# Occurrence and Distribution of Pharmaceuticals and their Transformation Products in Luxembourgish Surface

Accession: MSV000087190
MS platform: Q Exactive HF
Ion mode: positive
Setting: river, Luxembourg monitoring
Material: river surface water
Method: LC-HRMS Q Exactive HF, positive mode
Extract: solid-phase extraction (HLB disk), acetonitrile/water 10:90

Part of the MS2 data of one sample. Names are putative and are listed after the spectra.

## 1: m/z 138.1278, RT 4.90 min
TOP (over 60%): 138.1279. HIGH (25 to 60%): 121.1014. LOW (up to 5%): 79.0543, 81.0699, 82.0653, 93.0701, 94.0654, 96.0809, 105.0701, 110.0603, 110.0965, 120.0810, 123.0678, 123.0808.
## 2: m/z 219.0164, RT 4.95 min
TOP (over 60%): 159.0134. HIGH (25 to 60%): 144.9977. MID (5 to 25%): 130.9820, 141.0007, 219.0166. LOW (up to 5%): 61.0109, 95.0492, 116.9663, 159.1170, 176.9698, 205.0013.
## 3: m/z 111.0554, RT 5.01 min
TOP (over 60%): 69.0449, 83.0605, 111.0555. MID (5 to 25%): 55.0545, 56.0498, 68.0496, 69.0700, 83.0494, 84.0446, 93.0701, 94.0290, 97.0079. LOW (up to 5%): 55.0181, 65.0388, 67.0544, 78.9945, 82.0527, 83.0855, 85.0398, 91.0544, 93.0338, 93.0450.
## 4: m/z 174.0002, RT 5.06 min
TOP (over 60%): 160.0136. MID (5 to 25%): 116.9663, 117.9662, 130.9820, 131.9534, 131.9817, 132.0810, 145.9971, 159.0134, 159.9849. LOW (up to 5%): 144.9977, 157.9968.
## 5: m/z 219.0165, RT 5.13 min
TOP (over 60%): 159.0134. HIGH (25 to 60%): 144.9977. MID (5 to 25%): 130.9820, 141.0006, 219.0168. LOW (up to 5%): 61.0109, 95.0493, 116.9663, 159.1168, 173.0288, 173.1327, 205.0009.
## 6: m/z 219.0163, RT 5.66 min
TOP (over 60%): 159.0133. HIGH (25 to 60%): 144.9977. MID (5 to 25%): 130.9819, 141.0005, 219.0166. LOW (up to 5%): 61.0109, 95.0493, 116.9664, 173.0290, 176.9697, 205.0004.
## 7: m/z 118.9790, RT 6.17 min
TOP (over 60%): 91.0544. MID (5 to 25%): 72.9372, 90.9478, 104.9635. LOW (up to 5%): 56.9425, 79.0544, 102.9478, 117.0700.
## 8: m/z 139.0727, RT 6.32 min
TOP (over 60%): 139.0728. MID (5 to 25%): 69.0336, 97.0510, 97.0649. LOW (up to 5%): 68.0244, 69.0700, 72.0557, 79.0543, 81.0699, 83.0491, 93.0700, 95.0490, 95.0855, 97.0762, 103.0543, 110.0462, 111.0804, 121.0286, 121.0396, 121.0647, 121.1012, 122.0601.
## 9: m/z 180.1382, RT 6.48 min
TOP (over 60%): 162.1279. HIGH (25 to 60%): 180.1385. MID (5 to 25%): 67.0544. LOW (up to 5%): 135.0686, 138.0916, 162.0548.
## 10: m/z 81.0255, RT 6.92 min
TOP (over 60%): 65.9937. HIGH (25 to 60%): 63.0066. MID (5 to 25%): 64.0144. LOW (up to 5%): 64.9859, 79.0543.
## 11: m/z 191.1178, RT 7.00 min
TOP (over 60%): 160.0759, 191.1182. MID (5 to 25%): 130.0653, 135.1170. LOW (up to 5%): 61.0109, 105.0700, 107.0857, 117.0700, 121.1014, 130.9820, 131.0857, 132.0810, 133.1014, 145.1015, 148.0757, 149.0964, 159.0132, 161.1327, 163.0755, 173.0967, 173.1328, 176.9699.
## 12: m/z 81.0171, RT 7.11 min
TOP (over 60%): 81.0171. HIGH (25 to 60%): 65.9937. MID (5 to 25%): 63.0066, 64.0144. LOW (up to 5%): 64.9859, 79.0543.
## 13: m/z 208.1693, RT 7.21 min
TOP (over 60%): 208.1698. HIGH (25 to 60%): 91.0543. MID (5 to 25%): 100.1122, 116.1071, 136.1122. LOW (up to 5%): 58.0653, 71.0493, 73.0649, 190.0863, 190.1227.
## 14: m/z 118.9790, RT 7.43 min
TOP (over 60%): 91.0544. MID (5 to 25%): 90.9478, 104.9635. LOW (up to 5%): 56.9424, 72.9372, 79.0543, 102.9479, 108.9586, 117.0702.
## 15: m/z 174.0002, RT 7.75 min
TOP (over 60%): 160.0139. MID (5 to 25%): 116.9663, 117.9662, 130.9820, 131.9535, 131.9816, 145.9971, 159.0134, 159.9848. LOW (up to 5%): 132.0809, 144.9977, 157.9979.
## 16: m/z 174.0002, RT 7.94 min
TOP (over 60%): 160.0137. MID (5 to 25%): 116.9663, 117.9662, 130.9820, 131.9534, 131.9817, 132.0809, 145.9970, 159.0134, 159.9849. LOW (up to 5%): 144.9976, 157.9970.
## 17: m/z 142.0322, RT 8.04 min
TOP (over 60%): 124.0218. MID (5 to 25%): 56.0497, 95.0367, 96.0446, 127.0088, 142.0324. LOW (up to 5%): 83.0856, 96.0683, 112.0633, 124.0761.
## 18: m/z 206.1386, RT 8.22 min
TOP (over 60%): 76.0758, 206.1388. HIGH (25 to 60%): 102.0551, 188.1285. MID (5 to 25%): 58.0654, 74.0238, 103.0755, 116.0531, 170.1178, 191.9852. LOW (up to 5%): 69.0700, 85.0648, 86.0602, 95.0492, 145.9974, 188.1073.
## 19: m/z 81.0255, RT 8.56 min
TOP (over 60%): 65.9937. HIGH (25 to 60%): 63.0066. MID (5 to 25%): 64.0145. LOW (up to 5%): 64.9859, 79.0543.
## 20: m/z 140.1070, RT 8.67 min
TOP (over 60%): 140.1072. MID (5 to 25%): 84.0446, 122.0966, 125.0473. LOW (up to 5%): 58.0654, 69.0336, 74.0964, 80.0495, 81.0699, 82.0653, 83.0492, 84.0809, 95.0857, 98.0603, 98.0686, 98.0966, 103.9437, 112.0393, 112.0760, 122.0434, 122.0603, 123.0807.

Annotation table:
1 (138.1278): The ion is C9H16N+.
2 (219.0164): Not annotated.
3 (111.0554): Ion C5H7N2O+, likely [M+H]+ of C5H6N2O; structure open.
Possible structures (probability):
  0.25 1-Acetylimidazole, CC(=O)n1ccnc1 as [M+H]+
  0.03 2-(4,5-dihydro-1H-imidazol-5-yl)acetic acid, O=C(O)CC1CN=CN1 as [M+H-H2O]+
  0.72 other
4 (174.0002): Unknown.
5 (219.0165): Unassigned.
6 (219.0163): Unknown.
7 (118.9790): No annotation.
8 (139.0727): The ion is C4H7N6+. May be an in-source fragment.
9 (180.1382): The ion is C11H18NO+.
10 (81.0255): Unknown.
11 (191.1178): Ion C11H15N2O+, likely [M+H]+ of C11H14N2O; structure open.
Possible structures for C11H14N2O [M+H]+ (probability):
  0.21 N-Methylserotonin, CNCCc1c[nH]c2ccc(O)cc12
  0.05 alline, CN1CCC2(O)c3ccccc3NC12
  0.74 other
12 (81.0171): Unknown.
13 (208.1693): The ion is C13H22NO+. Likely class: Benzene and substituted derivatives.
Possible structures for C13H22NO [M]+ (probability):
  0.14 C[N+](C)(CCCCO)Cc1ccccc1 (in silico)
  0.08 CCC(O)C[N+](C)(C)Cc1ccccc1 (in silico)
  0.78 other
14 (118.9790): No confident match or formula.
15 (174.0002): No annotation.
16 (174.0002): No annotation.
17 (142.0322): The ion is C6H8NOS+.
18 (206.1386): C9H19NO4, seen as [M+H]+. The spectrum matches Dexpanthenol, CC(C)(CO)C(O)C(=O)NCCCO (MSI level 2). Belongs to Lipids and lipid-like molecules / Fatty Acyls.
19 (81.0255): No confident match or formula.
20 (140.1070): Ion C8H14NO+, likely [M+H]+ of C8H13NO; structure open.
Possible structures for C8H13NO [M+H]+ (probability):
  0.21 5-imino-3,3-dimethylcyclohexan-1-one, CC1(C)CC(=N)CC(=O)C1
  0.03 CC1=CC(=O)CC(C)(C)N1 (in silico)
  0.76 other
